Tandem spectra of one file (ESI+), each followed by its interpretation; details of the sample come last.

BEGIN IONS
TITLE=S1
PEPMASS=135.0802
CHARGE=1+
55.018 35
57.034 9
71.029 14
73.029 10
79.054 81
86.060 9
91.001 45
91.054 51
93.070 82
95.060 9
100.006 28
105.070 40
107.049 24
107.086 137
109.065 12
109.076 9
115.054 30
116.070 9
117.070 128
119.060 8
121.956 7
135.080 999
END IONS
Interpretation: Ion formula C9H11O+; adduct and structure open. Retention time: 4.7 min.
Assigned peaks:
- 55.018 C3H3O+ loss of C6H8
- 57.034 C3H5O+ loss of C6H6
- 79.054 C6H7+ loss of C3H4O
- 91.054 C7H7+ loss of C2H4O
- 93.070 C7H9+ loss of C2H2O
- 105.070 C8H9+ loss of CH2O
- 107.049 C7H7O+ loss of C2H4
- 107.086 C8H11+ loss of CO
- 109.065 C7H9O+ loss of C2H2
- 117.070 C9H9+ loss of H2O
- 135.080 precursor

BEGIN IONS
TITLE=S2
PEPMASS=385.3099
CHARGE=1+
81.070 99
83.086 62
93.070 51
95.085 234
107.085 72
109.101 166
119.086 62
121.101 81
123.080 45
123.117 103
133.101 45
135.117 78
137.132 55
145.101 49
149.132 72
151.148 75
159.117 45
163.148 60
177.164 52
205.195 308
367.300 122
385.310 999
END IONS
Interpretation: Ion formula C26H41O2+; adduct and structure open. Retention time: 4.7 min.
Assigned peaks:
- 81.070 C6H9+
- 83.086 C6H11+
- 93.070 C7H9+
- 95.085 C7H11+
- 107.085 C8H11+
- 109.101 C8H13+
- 119.086 C9H11+
- 121.101 C9H13+
- 123.080 C8H11O+
- 123.117 C9H15+
- 133.101 C10H13+
- 135.117 C10H15+
- 137.132 C10H17+
- 145.101 C11H13+
- 149.132 C11H17+
- 151.148 C11H19+
- 159.117 C12H15+
- 163.148 C12H19+
- 177.164 C13H21+
- 205.195 C15H25+
- 367.300 C26H39O+ loss of H2O
- 385.310 precursor

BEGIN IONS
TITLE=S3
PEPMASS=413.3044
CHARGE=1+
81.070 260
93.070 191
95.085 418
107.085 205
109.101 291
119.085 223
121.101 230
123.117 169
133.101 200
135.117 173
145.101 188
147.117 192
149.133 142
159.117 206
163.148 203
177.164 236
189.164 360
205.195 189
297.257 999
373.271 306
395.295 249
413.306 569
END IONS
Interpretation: Ion formula C27H41O3+; adduct and structure open. Retention time: 4.8 min.
Assigned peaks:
- 81.070 C6H9+
- 93.070 C7H9+
- 95.085 C7H11+
- 107.085 C8H11+
- 109.101 C8H13+
- 119.085 C9H11+
- 121.101 C9H13+
- 123.117 C9H15+
- 133.101 C10H13+
- 135.117 C10H15+
- 145.101 C11H13+
- 147.117 C11H15+
- 149.133 C11H17+
- 159.117 C12H15+
- 163.148 C12H19+
- 177.164 C13H21+
- 189.164 C14H21+
- 205.195 C15H25+
- 297.257 C22H33+
- 395.295 C27H39O2+ loss of H2O
- 413.306 precursor

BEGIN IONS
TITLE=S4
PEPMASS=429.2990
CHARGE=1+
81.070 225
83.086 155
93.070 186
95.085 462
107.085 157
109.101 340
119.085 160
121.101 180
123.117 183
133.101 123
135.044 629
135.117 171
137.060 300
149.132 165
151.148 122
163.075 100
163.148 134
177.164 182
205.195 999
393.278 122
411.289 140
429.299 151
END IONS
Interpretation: Ion formula C27H41O4+; adduct and structure open. Retention time: 4.9 min.
Assigned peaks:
- 81.070 C6H9+
- 83.086 C6H11+
- 93.070 C7H9+
- 95.085 C7H11+
- 107.085 C8H11+
- 109.101 C8H13+
- 119.085 C9H11+
- 121.101 C9H13+
- 123.117 C9H15+
- 133.101 C10H13+
- 135.044 C8H7O2+
- 135.117 C10H15+
- 137.060 C8H9O2+
- 149.132 C11H17+
- 151.148 C11H19+
- 163.075 C10H11O2+
- 163.148 C12H19+
- 177.164 C13H21+
- 205.195 C15H25+
- 393.278 C27H37O2+ loss of 2 H2O
- 411.289 C27H39O3+ loss of H2O
- 429.299 precursor

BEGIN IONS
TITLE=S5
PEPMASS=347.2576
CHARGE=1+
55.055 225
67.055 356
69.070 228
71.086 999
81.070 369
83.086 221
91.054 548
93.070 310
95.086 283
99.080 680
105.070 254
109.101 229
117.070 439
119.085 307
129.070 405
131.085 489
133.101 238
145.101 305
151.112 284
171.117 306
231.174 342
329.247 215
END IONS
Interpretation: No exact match. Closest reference: FA 20:4;O ([M+H-H2O]+ 303.2319), shifted by +44.0262 (+C2H4O). Ion formula C22H35O3+. The scaffold is a hypothesis. Retention time: 4.9 min.
Assigned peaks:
- 55.055 C4H7+
- 67.055 C5H7+
- 69.070 C5H9+
- 71.086 C5H11+
- 81.070 C6H9+
- 83.086 C6H11+
- 91.054 C7H7+
- 93.070 C7H9+
- 95.086 C7H11+
- 99.080 C6H11O+
- 105.070 C8H9+
- 109.101 C8H13+
- 117.070 C9H9+
- 119.085 C9H11+
- 129.070 C10H9+
- 131.085 C10H11+
- 133.101 C10H13+
- 145.101 C11H13+
- 151.112 C10H15O+
- 171.117 C13H15+
- 329.247 C22H33O2+ loss of H2O

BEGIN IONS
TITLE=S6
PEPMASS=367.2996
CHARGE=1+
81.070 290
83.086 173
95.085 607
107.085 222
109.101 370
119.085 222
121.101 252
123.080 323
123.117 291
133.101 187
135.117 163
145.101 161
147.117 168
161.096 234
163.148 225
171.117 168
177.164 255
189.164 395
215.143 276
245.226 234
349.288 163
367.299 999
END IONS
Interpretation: Ion formula C26H39O+; adduct and structure open. Retention time: 4.9 min.
Assigned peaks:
- 81.070 C6H9+
- 83.086 C6H11+
- 95.085 C7H11+
- 107.085 C8H11+
- 109.101 C8H13+
- 119.085 C9H11+
- 121.101 C9H13+
- 123.080 C8H11O+
- 123.117 C9H15+
- 133.101 C10H13+
- 135.117 C10H15+
- 145.101 C11H13+
- 147.117 C11H15+
- 161.096 C11H13O+
- 163.148 C12H19+
- 171.117 C13H15+
- 177.164 C13H21+
- 189.164 C14H21+
- 215.143 C15H19O+
- 245.226 C18H29+
- 349.288 C26H37+ loss of H2O
- 367.299 precursor

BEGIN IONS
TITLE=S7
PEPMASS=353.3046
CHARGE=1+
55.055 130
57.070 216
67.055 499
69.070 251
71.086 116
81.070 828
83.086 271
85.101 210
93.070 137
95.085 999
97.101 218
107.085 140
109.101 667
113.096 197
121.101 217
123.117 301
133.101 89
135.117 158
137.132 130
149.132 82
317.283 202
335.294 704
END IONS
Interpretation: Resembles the [M+H]+ spectrum of FA 18:1 (m/z 283.2632); the precursor differs by +C4H6O. Formula C22H40O3, [M+H]+. The scaffold is a hypothesis. Retention time: 4.9 min.
Assigned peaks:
- 55.055 C4H7+
- 57.070 C4H9+
- 67.055 C5H7+
- 69.070 C5H9+
- 71.086 C5H11+
- 81.070 C6H9+
- 83.086 C6H11+
- 85.101 C6H13+
- 93.070 C7H9+
- 95.085 C7H11+
- 97.101 C7H13+
- 107.085 C8H11+
- 109.101 C8H13+
- 113.096 C7H13O+
- 121.101 C9H13+
- 123.117 C9H15+
- 133.101 C10H13+
- 135.117 C10H15+
- 137.132 C10H17+
- 149.132 C11H17+
- 317.283 C22H37O+ loss of 2 H2O
- 335.294 C22H39O2+ loss of H2O

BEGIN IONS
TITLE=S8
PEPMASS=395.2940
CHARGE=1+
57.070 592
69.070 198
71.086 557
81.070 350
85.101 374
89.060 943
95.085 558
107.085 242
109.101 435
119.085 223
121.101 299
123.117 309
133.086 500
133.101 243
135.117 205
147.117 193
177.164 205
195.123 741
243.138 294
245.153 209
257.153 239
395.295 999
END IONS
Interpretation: Ion formula C27H39O2+; adduct and structure open. Retention time: 5.0 min.
Assigned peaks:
- 57.070 C4H9+
- 69.070 C5H9+
- 71.086 C5H11+
- 81.070 C6H9+
- 85.101 C6H13+
- 95.085 C7H11+
- 107.085 C8H11+
- 109.101 C8H13+
- 119.085 C9H11+
- 121.101 C9H13+
- 123.117 C9H15+
- 133.101 C10H13+
- 135.117 C10H15+
- 147.117 C11H15+
- 177.164 C13H21+
- 243.138 C16H19O2+
- 245.153 C16H21O2+
- 257.153 C17H21O2+
- 395.295 precursor

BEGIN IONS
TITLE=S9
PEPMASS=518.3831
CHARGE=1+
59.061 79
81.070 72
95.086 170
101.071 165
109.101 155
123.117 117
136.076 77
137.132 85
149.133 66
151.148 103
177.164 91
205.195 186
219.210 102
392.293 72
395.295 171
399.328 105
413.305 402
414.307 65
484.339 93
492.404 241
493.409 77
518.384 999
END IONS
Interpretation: Ion C31H52NO5+, likely [M+NH4]+ of C31H48O5; structure open. Retention time: 5.1 min.
Assigned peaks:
- 81.070 C6H9+
- 95.086 C7H11+
- 109.101 C8H13+
- 123.117 C9H15+
- 137.132 C10H17+
- 149.133 C11H17+
- 151.148 C11H19+
- 177.164 C13H21+
- 205.195 C15H25+
- 219.210 C16H27+
- 392.293 C24H40O4+•
- 413.305 C27H41O3+
- 518.384 precursor

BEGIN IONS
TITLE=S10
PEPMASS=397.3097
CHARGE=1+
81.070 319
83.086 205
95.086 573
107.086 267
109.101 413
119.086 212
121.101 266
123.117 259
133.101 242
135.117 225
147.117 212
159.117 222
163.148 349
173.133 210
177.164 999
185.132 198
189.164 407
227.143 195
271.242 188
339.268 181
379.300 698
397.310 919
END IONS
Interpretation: Ion formula C27H41O2+; adduct and structure open. Retention time: 5.1 min.
Assigned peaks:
- 81.070 C6H9+
- 83.086 C6H11+
- 95.086 C7H11+
- 107.086 C8H11+
- 109.101 C8H13+
- 119.086 C9H11+
- 121.101 C9H13+
- 123.117 C9H15+
- 133.101 C10H13+
- 135.117 C10H15+
- 147.117 C11H15+
- 159.117 C12H15+
- 163.148 C12H19+
- 173.133 C13H17+
- 177.164 C13H21+
- 185.132 C14H17+
- 189.164 C14H21+
- 227.143 C16H19O+
- 271.242 C20H31+
- 339.268 C24H35O+ loss of C3H6O
- 379.300 C27H39O+ loss of H2O
- 397.310 precursor

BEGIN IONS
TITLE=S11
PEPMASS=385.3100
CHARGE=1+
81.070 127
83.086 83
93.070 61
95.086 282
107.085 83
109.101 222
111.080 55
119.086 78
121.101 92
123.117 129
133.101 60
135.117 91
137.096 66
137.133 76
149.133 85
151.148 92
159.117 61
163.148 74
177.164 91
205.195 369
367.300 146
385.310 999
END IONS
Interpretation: Ion formula C26H41O2+; adduct and structure open. Retention time: 5.2 min.
Assigned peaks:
- 81.070 C6H9+
- 83.086 C6H11+
- 93.070 C7H9+
- 95.086 C7H11+
- 107.085 C8H11+
- 109.101 C8H13+
- 111.080 C7H11O+
- 119.086 C9H11+
- 121.101 C9H13+
- 123.117 C9H15+
- 133.101 C10H13+
- 135.117 C10H15+
- 137.096 C9H13O+
- 137.133 C10H17+
- 149.133 C11H17+
- 151.148 C11H19+
- 159.117 C12H15+
- 163.148 C12H19+
- 177.164 C13H21+
- 205.195 C15H25+
- 367.300 C26H39O+ loss of H2O
- 385.310 precursor

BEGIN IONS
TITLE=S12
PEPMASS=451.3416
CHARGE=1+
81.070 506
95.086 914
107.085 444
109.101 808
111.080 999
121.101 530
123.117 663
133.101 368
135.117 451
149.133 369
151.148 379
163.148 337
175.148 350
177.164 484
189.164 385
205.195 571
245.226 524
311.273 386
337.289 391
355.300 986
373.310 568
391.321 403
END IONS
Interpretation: Ion formula C27H47O5+; adduct and structure open. Retention time: 5.2 min.
Assigned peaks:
- 81.070 C6H9+
- 95.086 C7H11+
- 107.085 C8H11+
- 109.101 C8H13+
- 111.080 C7H11O+
- 121.101 C9H13+
- 123.117 C9H15+
- 133.101 C10H13+
- 135.117 C10H15+
- 149.133 C11H17+
- 151.148 C11H19+
- 163.148 C12H19+
- 175.148 C13H19+
- 177.164 C13H21+
- 189.164 C14H21+
- 205.195 C15H25+
- 245.226 C18H29+
- 337.289 C25H37+
- 355.300 C25H39O+ loss of C2H8O4
- 373.310 C25H41O2+ loss of C2H6O3
- 391.321 C25H43O3+ loss of C2H4O2

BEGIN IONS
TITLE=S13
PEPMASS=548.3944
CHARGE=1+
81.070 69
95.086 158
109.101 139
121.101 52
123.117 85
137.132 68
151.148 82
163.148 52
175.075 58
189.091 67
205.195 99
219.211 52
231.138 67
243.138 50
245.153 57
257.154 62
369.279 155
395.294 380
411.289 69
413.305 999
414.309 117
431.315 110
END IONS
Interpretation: Ion C32H54NO6+, likely [M+NH4]+ of C32H50O6; structure open. Retention time: 5.2 min.
Candidates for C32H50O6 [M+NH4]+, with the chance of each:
- Phyllactone A, CCC(O)CC(=O)OC1CC2C3(C)CCCC(C)(CC)C3CCC2(C)C2CC(O)C3=C(C(=O)OC3C)C12C (0.10)
- not listed (0.90)
Assigned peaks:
- 81.070 C6H9+
- 95.086 C7H11+
- 109.101 C8H13+
- 121.101 C9H13+
- 123.117 C9H15+
- 137.132 C10H17+
- 151.148 C11H19+
- 163.148 C12H19+
- 175.075 C11H11O2+
- 189.091 C12H13O2+
- 205.195 C15H25+
- 219.211 C16H27+
- 231.138 C15H19O2+
- 243.138 C16H19O2+
- 245.153 C16H21O2+
- 257.154 C17H21O2+
- 369.279 C25H37O2+
- 413.305 C27H41O3+
- 431.315 C27H43O4+

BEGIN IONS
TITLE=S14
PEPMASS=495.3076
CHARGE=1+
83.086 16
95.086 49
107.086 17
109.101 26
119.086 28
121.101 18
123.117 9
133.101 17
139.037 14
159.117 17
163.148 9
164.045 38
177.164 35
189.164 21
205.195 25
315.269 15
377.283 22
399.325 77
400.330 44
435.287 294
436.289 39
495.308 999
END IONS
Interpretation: Ion C29H44NaO5+, likely [M+Na]+ of C29H44O5; structure open. Retention time: 5.2 min.
Assigned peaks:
- 83.086 C6H11+
- 95.086 C7H11+
- 107.086 C8H11+
- 109.101 C8H13+
- 119.086 C9H11+
- 121.101 C9H13+
- 133.101 C10H13+
- 139.037 C5H8NaO3+
- 159.117 C12H15+
- 177.164 C13H21+
- 189.164 C14H21+
- 205.195 C15H25+
- 315.269 C22H35O+
- 377.283 C27H37O+
- 399.325 C27H43O2+ loss of C2HNaO3
- 435.287 C27H40NaO3+ loss of C2H4O2
- 495.308 precursor

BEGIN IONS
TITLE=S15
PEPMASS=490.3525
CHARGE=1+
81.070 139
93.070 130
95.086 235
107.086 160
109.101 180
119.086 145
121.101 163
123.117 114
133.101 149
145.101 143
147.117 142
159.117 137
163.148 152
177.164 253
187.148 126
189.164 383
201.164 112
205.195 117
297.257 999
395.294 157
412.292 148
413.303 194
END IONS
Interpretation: Ion formula C29H48NO5+; adduct and structure open. Retention time: 5.2 min.
Assigned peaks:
- 81.070 C6H9+
- 93.070 C7H9+
- 95.086 C7H11+
- 107.086 C8H11+
- 109.101 C8H13+
- 119.086 C9H11+
- 121.101 C9H13+
- 123.117 C9H15+
- 133.101 C10H13+
- 145.101 C11H13+
- 147.117 C11H15+
- 159.117 C12H15+
- 163.148 C12H19+
- 177.164 C13H21+
- 187.148 C14H19+
- 189.164 C14H21+
- 201.164 C15H21+
- 205.195 C15H25+
- 297.257 C22H33+
- 395.294 C27H39O2+ loss of C2H9NO3
- 413.303 C27H41O3+ loss of C2H7NO2

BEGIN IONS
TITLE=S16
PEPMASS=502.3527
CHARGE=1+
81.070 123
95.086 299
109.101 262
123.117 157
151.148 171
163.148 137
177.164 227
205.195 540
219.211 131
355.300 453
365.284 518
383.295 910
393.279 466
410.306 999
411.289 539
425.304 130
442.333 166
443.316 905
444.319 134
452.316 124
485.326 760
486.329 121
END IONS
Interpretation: Ion formula C30H48NO5+; adduct and structure open. Retention time: 5.3 min.
Assigned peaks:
- 81.070 C6H9+
- 95.086 C7H11+
- 109.101 C8H13+
- 123.117 C9H15+
- 151.148 C11H19+
- 163.148 C12H19+
- 177.164 C13H21+
- 205.195 C15H25+
- 219.211 C16H27+
- 355.300 C25H39O+
- 365.284 C26H37O+
- 383.295 C26H39O2+
- 393.279 C27H37O2+
- 410.306 C27H40NO2+ loss of C3H8O3
- 411.289 C27H39O3+ loss of C3H9NO2
- 425.304 C28H41O3+ loss of C2H7NO2
- 442.333 C28H44NO3+ loss of C2H4O2
- 443.316 C28H43O4+ loss of C2H5NO
- 452.316 C29H42NO3+ loss of CH6O2
- 485.326 C30H45O5+ loss of NH3

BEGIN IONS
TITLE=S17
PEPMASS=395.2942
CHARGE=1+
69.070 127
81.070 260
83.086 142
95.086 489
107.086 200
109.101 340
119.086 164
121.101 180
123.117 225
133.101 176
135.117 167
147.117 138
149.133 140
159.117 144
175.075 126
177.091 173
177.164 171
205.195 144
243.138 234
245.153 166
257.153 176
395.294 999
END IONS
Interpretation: Ion formula C27H39O2+; adduct and structure open. Retention time: 5.3 min.
Assigned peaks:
- 69.070 C5H9+
- 81.070 C6H9+
- 83.086 C6H11+
- 95.086 C7H11+
- 107.086 C8H11+
- 109.101 C8H13+
- 119.086 C9H11+
- 121.101 C9H13+
- 123.117 C9H15+
- 133.101 C10H13+
- 135.117 C10H15+
- 147.117 C11H15+
- 149.133 C11H17+
- 159.117 C12H15+
- 175.075 C11H11O2+
- 177.091 C11H13O2+
- 177.164 C13H21+
- 205.195 C15H25+
- 243.138 C16H19O2+
- 245.153 C16H21O2+
- 257.153 C17H21O2+
- 395.294 precursor

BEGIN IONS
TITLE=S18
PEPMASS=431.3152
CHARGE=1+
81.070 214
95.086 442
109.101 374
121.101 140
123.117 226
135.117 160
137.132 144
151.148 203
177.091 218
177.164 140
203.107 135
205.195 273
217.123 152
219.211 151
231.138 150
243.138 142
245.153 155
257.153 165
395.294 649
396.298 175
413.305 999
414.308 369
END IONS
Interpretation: Ion formula C27H43O4+; adduct and structure open. Retention time: 5.3 min.
Assigned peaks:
- 81.070 C6H9+
- 95.086 C7H11+
- 109.101 C8H13+
- 121.101 C9H13+
- 123.117 C9H15+
- 135.117 C10H15+
- 137.132 C10H17+
- 151.148 C11H19+
- 177.091 C11H13O2+
- 177.164 C13H21+
- 203.107 C13H15O2+
- 205.195 C15H25+
- 217.123 C14H17O2+
- 219.211 C16H27+
- 231.138 C15H19O2+
- 243.138 C16H19O2+
- 245.153 C16H21O2+
- 257.153 C17H21O2+
- 395.294 C27H39O2+ loss of 2 H2O
- 413.305 C27H41O3+ loss of H2O

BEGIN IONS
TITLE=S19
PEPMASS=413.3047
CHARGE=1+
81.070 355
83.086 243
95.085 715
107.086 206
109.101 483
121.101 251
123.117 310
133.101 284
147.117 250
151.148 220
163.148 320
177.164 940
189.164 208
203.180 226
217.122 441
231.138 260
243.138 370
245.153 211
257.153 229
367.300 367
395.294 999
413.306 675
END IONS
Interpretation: Ion formula C27H41O3+; adduct and structure open. Retention time: 5.3 min.
Assigned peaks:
- 81.070 C6H9+
- 83.086 C6H11+
- 95.085 C7H11+
- 107.086 C8H11+
- 109.101 C8H13+
- 121.101 C9H13+
- 123.117 C9H15+
- 133.101 C10H13+
- 147.117 C11H15+
- 151.148 C11H19+
- 163.148 C12H19+
- 177.164 C13H21+
- 189.164 C14H21+
- 203.180 C15H23+
- 217.122 C14H17O2+
- 231.138 C15H19O2+
- 243.138 C16H19O2+
- 245.153 C16H21O2+
- 257.153 C17H21O2+
- 367.300 C26H39O+ loss of CH2O2
- 395.294 C27H39O2+ loss of H2O
- 413.306 precursor

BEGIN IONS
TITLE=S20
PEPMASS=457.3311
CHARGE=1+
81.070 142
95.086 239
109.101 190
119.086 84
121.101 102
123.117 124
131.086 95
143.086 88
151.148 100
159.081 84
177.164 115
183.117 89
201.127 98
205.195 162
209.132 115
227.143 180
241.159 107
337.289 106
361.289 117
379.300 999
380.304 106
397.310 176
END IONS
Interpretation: Ion formula C29H45O4+; adduct and structure open. Likely class: Prenol lipids. Retention time: 5.3 min.
Candidates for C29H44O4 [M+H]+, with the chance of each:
- CCC1(C)CCCC2(C)C1CCC1(C)C2CC(OC(C)=O)C23CC(O)C2C(C(C)=O)=CCC13 (0.10)
- not listed (0.90)
Assigned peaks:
- 81.070 C6H9+
- 95.086 C7H11+
- 109.101 C8H13+
- 119.086 C9H11+
- 121.101 C9H13+
- 123.117 C9H15+
- 131.086 C10H11+
- 143.086 C11H11+
- 151.148 C11H19+
- 159.081 C11H11O+
- 177.164 C13H21+
- 183.117 C14H15+
- 201.127 C14H17O+
- 205.195 C15H25+
- 209.132 C16H17+
- 227.143 C16H19O+
- 241.159 C17H21O+
- 337.289 C25H37+
- 361.289 C27H37+ loss of C2H8O4
- 379.300 C27H39O+ loss of C2H6O3
- 397.310 C27H41O2+ loss of C2H4O2

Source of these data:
Source given for the study: environmental samples
Mass spectrometer: Q Exactive
Preparation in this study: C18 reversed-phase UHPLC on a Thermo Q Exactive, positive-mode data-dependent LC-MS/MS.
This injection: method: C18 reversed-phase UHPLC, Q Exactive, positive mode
Dataset: EMP 500 Metabolomics
MassIVE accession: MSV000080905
